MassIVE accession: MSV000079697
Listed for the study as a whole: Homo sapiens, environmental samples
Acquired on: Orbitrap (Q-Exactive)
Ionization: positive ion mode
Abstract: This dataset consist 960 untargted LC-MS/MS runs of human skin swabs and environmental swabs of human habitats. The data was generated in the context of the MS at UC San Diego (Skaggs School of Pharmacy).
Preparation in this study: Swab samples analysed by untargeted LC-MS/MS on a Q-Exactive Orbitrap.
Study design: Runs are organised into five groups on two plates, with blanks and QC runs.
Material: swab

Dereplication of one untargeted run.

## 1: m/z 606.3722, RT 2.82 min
87.045:100[C4H7O2+] 88.048:5 89.060:41[C4H9O2+] 103.039:5[C4H7O3+] 131.070:6[C6H11O3+] 133.086:27 134.091:2 175.099:2 177.112:9[C8H17O4+] 219.122:4
-> Ion C26H56NO14+, likely [M+NH4]+ of C26H52O14; structure open. Confidence 0.99.
Candidates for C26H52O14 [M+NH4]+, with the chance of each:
  0.23 CC(=O)OCCOCCOCCOCCOCCOCCOCCOCCOCCOCCOCCOCCO (in silico)
  0.77 none of these

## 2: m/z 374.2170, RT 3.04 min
81.070:7[C6H9+] 87.045:100[C4H7O2+] 89.060:45[C4H9O2+] 93.070:8[C7H9+] 97.065:8[C6H9O+] 99.045:8[C5H7O2+] 107.086:10[C8H11+] 121.065:25[C8H9O+] 133.086:20 135.081:11[C9H11O+] 137.133:7[C10H17+] 163.075:54[C10H11O2+] 164.079:8 165.091:10[C10H13O2+] 207.102:19 251.127:7 293.212:6 313.198:8 329.036:30 357.191:29[C18H29O7+ (NH3 lost)] 358.194:8 374.212:37
-> Ion C18H32NO7+, likely [M+NH4]+ of C18H28O7; structure open. Confidence 0.91.
Candidates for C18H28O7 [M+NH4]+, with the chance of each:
  0.09 CC(=O)c1ccc(OCCOCCOCCOCCOCCO)cc1 (in silico)
  0.04 c1ccc2c(c1)OCCOCCOCCOCCOCCOCCO2
  0.87 none of these

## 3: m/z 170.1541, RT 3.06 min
79.055:22[C6H7+ (C4H13NO lost)] 81.070:40[C6H9+ (C4H11NO lost)] 83.050:15[C5H7O+ (C5H13N lost)] 83.086:68[C6H11+ (C4H9NO lost)] 86.061:18[C4H8NO+ (C6H12 lost)] 89.071:59 93.070:36[C7H9+ (C3H11NO lost)] 95.086:29[C7H11+ (C3H9NO lost)] 97.065:37[C6H9O+ (C4H11N lost)] 97.102:62[C7H13+ (C3H7NO lost)] 100.076:29[C5H10NO+ (C5H10 lost)] 107.086:59[C8H11+ (C2H9NO lost)] 109.102:29[C8H13+ (C2H7NO lost)] 111.081:30[C7H11O+ (C3H9N lost)] 111.117:30[C8H15+ (C2H5NO lost)] 114.092:24[C6H12NO+ (C4H8 lost)] 125.096:37[C8H13O+ (C2H7N lost)] 135.117:73[C10H15+ (H2O + NH3 lost)] 148.977:21 153.091:13 153.127:79[C10H17O+ (NH3 lost)] 170.154:100[precursor]
-> The ion is C10H20NO+. Confidence 1.00.

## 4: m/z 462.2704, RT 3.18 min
87.045:62[C4H7O2+] 89.060:92[C4H9O2+] 90.064:4 91.055:4[C7H7+] 93.070:5[C7H9+] 107.086:9[C8H11+] 121.065:22[C8H9O+] 133.086:57 135.080:13[C9H11O+] 147.080:5[C10H11O+] 163.075:100[C10H11O2+] 164.079:11 165.091:7[C10H13O2+] 177.112:14[C8H17O4+] 207.102:49[C12H15O3+] 208.105:8 251.127:18[C14H19O4+] 295.154:11 339.180:8 427.235:5[C22H35O8+ (H2O + NH3 lost)] 445.243:34[C22H37O9+ (NH3 lost)] 446.247:12
-> Ion C22H40NO9+, likely [M+NH4]+ of C22H36O9; structure open. Confidence 0.98.

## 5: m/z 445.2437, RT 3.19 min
87.045:58[C4H7O2+] 89.060:100[C4H9O2+] 93.070:7[C7H9+] 95.086:6[C7H11+] 97.065:5[C6H9O+] 99.044:7[C5H7O2+] 107.086:14[C8H11+] 121.065:23[C8H9O+] 123.081:6[C8H11O+] 125.096:8[C8H13O+] 133.086:54 135.081:14[C9H11O+] 149.096:6[C10H13O+] 163.075:94[C10H11O2+] 164.079:14 165.091:9[C10H13O2+] 177.114:10 207.102:36[C12H15O3+] 208.105:7 251.127:9 287.083:6 445.242:5[precursor]
-> The ion is C22H37O9+. This ion alone may not settle the call. Confidence 0.93.

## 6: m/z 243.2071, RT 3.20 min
81.070:7[C6H9+] 83.086:6[C6H11+] 90.055:4[C3H8NO2+] 93.070:5[C7H9+] 95.086:17[C7H11+] 97.102:5[C7H13+] 107.086:5[C8H11+] 109.101:8[C8H13+] 119.086:6[C9H11+] 121.101:4[C9H13+] 137.096:8 155.107:38[C9H15O2+ (C4H12N2 lost)] 163.148:10[C12H19+ (CH8N2O2 lost)] 173.133:3 180.175:22[C12H22N+ (CH5NO2 lost)] 181.159:4[C12H21O+ (CH6N2O lost)] 181.178:4 198.185:5[C12H24NO+ (CH3NO lost)] 208.169:4[C13H22NO+ (H2O + NH3 lost)] 226.180:100[C13H24NO2+ (NH3 lost)] 227.183:17 243.207:8[precursor]
-> Ion C13H27N2O2+, likely [M+H]+ of C13H26N2O2; structure open. Confidence 0.85.
Candidates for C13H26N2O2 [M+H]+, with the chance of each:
  0.39 tridecanediamide, NC(=O)CCCCCCCCCCCC(N)=O
  0.61 none of these

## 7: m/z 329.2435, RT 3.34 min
81.070:13[C6H9+] 83.086:18[C6H11+] 95.086:8[C7H11+] 97.065:9[C6H9O+] 101.097:10[C6H13O+] 110.060:58[C6H8NO+] 121.101:9[C9H13+] 123.117:68[C9H15+] 125.096:13[C8H13O+] 137.132:15[C10H17+] 168.138:40[C10H18NO+] 184.133:13[C10H18NO2+] 189.112:11[C9H17O4+] 211.144:100[C11H19N2O2+] 212.128:55[C11H18NO3+] 212.147:14 213.132:10 225.160:9[C12H21N2O2+] 295.155:9 313.165:8 315.086:17 329.244:15[precursor]
-> Formula only (level 4): C17H32N2O4, [M+H]+.

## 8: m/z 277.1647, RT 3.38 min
83.086:31[C6H11+] 84.089:2 97.065:14[C6H9O+] 101.097:12[C6H13O+] 115.076:100[C6H11O2+] 116.079:8 259.153:3
-> Ion C13H25O6+, likely [M+H]+ of C13H24O6; structure open. Confidence 0.88.

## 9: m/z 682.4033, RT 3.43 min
81.034:7[C5H5O+] 87.045:28[C4H7O2+] 89.060:97[C4H9O2+] 91.055:7[C7H7+] 93.071:5 107.086:9[C8H11+] 121.065:13[C8H9O+] 131.070:5[C6H11O3+] 133.086:66 134.089:5 135.080:12[C9H11O+] 137.060:5[C8H9O2+] 147.082:5 163.075:100[C10H11O2+] 164.079:11 177.112:18[C8H17O4+] 207.102:46[C12H15O3+] 208.105:7 251.128:18[C14H19O4+] 295.154:13[C16H23O5+] 339.180:8[C18H27O6+] 665.376:5[C32H57O14+ (NH3 lost)]
-> Ion C32H60NO14+, likely [M+NH4]+ of C32H56O14; structure open. Confidence 0.92.

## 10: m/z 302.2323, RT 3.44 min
79.055:4 81.071:8[C6H9+] 83.086:40[C6H11+] 84.090:3 95.086:3 97.065:26[C6H9O+] 101.097:25[C6H13O+] 119.107:8[C6H15O2+] 123.117:100[C9H15+] 124.120:12 137.060:8[C8H9O2+] 142.123:8 162.112:18[C7H16NO3+] 184.134:2 203.055:3 284.221:2 285.167:2
-> The ion is C16H32NO4+. Confidence 0.99.

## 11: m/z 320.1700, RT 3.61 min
81.071:16[C6H9+] 83.086:100[C6H11+] 84.090:6 95.086:5[C7H11+] 96.081:6[C6H10N+] 97.065:16[C6H9O+] 99.045:5[C5H7O2+] 99.081:8[C6H11O+] 101.097:35[C6H13O+] 109.065:6[C7H9O+] 109.102:5[C8H13+] 112.076:5[C6H10NO+] 113.060:7[C6H9O2+] 114.092:50[C6H12NO+] 115.076:75[C6H11O2+] 116.079:5 119.086:5[C9H11+] 140.071:11[C7H10NO2+] 163.099:5 205.074:7 302.160:13[C14H24NO6+ (H2O lost)] 303.165:6
-> Ion C14H26NO7+, likely [M+H]+ of C14H25NO7; structure open. Confidence 0.83.

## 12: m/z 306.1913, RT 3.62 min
83.086:100[C6H11+] 84.089:8 101.097:59[C6H13O+] 102.100:5 119.107:4[C6H15O2+] 144.102:4 162.112:6[C7H16NO3+] 163.096:16[C7H15O4+] 206.102:4 263.185:4
-> The ion is C14H28NO6+. Confidence 0.94.

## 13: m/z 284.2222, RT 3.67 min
81.070:8[C6H9+] 83.086:27[C6H11+] 95.086:4 101.097:16[C6H13O+] 119.107:10[C6H15O2+] 123.117:100[C9H15+] 124.120:11 137.133:3 141.066:2 159.076:5 162.112:6[C7H16NO3+] 184.133:4 253.086:2 284.221:5[precursor]
-> The ion is C16H30NO3+. Confidence 0.98.

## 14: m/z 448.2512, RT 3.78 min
81.070:30[C6H9+] 83.086:24[C6H11+] 89.060:23[C4H9O2+] 95.086:25[C7H11+] 97.065:21[C6H9O+] 97.102:22[C7H13+] 107.086:18[C8H11+] 123.081:46[C8H11O+] 125.096:37[C8H13O+] 141.091:16[C8H13O2+] 144.102:30 152.143:18[C10H18N+] 155.070:30[C8H11O3+] 187.097:22[C9H15O4+] 189.112:41[C9H17O4+] 227.128:100[C12H19O4+] 228.131:17 243.126:34[C15H17NO2+•] 245.138:42[C12H21O5+] 413.217:60[C21H33O8+ (H2O + NH3 lost)] 414.220:20 433.205:26
-> The ion is C21H38NO9+. Confidence 0.96.

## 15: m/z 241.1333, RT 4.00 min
81.071:5[C6H9+] 91.055:100[C7H7+] 92.058:9 93.070:3 95.086:5[C7H11+] 97.065:3 99.044:3 99.081:3 107.049:3 107.086:4[C8H11+] 120.081:24[C8H10N+] 121.101:3 123.117:4 125.096:3 142.159:24 163.087:5[C9H11N2O+ (C6H6 lost)] 181.101:4[C14H13+ (CH4N2O lost)] 184.206:5 186.222:13 209.117:8 222.149:7 241.133:38[precursor]
-> Ion C15H17N2O+, likely [M+H]+ of C15H16N2O; structure open. Confidence 0.90.
Candidates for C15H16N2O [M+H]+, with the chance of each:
  0.52 1,3-Dibenzylurea, O=C(NCc1ccccc1)NCc1ccccc1
  0.48 none of these

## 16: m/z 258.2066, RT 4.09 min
81.070:8[C6H9+] 83.086:6[C6H11+] 93.070:3 95.086:13[C7H11+] 97.102:6[C7H13+] 107.086:5[C8H11+] 109.101:6[C8H13+] 116.071:25[C5H10NO2+] 121.101:9[C9H13+] 124.112:3 134.081:3 135.117:5[C10H15+] 138.128:5[C9H16N+] 177.164:10[C13H21+ (CH7NO3 lost)] 187.148:3 194.190:22[C13H24N+ (CH2O2 + H2O lost)] 195.177:5 195.196:4 212.201:6[C13H26NO+ (CH2O2 lost)] 222.185:4[C14H24NO+ (2 H2O lost)] 240.196:100[C14H26NO2+ (H2O lost)] 241.199:21
-> Ion C14H28NO3+, likely [M+H]+ of C14H27NO3; structure open. Confidence 0.96.
Candidates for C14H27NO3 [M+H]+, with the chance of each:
  0.16 14-amino-14-oxotetradecanoic acid, NC(=O)CCCCCCCCCCCCC(=O)O (in silico)
  0.84 none of these

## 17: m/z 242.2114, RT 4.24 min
81.070:50[C6H9+] 83.086:55[C6H11+] 93.070:10[C7H9+] 95.086:100[C7H11+] 96.089:9 97.102:40[C7H13+] 99.081:11[C6H11O+] 107.086:20[C8H11+] 109.101:73[C8H13+] 111.081:12[C7H11O+] 121.101:10[C9H13+] 123.117:40[C9H15+] 125.096:12[C8H13O+] 133.101:13 147.117:10[C11H15+ (C3H13NO2 lost)] 179.179:26[C13H23+ (CH5NO2 lost)] 189.164:35[C14H21+ (2 H2O + NH3 lost)] 197.190:10[C13H25O+ (CH3NO lost)] 207.177:10 225.188:9 226.184:29 242.211:30[precursor]
-> The ion is C14H28NO2+. Confidence 1.00.

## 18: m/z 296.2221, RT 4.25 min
81.070:19[C6H9+] 83.086:77[C6H11+] 91.055:50[C7H7+] 95.086:23[C7H11+] 107.050:16[C7H7O+] 109.102:24[C8H13+] 119.086:16[C9H11+] 121.101:18[C9H13+] 133.065:76[C9H9O+] 135.117:15[C10H15+] 136.112:19[C9H14N+] 137.096:16[C9H13O+] 140.071:48[C7H10NO2+] 152.143:100[C10H18N+] 165.091:18[C10H13O2+] 182.117:30[C10H16NO2+] 195.138:63[C12H19O2+] 196.136:37 238.180:37[C14H24NO2+ (C3H6O lost)] 255.159:23 256.190:89[C14H26NO3+ (C3H4 lost)] 296.221:85[precursor]
-> The ion is C17H30NO3+. Confidence 0.90.

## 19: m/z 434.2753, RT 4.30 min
81.070:31[C6H9+] 83.086:100[C6H11+] 87.045:17[C4H7O2+] 95.086:14[C7H11+] 97.102:23[C7H13+] 101.096:51[C6H13O+] 107.086:17[C8H11+] 109.101:45[C8H13+] 112.040:17 125.096:52[C8H13O+] 128.107:51 152.143:29[C10H18N+] 163.097:16[C7H15O4+] 173.117:21[C9H17O3+] 185.096:34[C13H13O+] 189.112:47[C9H17O4+] 227.127:96[C12H19O4+] 228.131:15 229.143:66[C12H21O4+] 245.138:60[C12H21O5+] 399.239:66[C21H35O7+ (H2O + NH3 lost)] 400.243:19
-> The ion is C21H40NO8+. Confidence 0.99.

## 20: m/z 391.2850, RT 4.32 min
81.070:3 83.086:41[C6H11+] 87.081:3 89.060:3 95.086:3 99.045:3 101.096:23[C6H13O+] 107.086:3 121.101:2 125.096:3 149.023:100[C8H5O3+] 150.027:10 152.143:13 163.098:4 167.034:11[C8H7O4+] 240.171:3
-> Ion C24H39O4+, likely [M+H]+ of C24H38O4; structure open. Confidence 0.94.
Candidates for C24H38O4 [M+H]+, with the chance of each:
  0.12 Dioctyl Phthalate, CCCCCCCCOC(=O)c1ccccc1C(=O)OCCCCCCCC
  0.05 CCCCCCC(C)OC(=O)c1ccccc1C(=O)OC(C)CCCCCC
  0.04 bis(ethylhexyl)phthalate, CCCCCC(CC)OC(=O)c1ccccc1C(=O)OC(CC)CCCCC
  0.04 Diisooctyl phthalate, CC(C)CCCCCOC(=O)c1ccccc1C(=O)OCCCCCC(C)C
  0.75 none of these
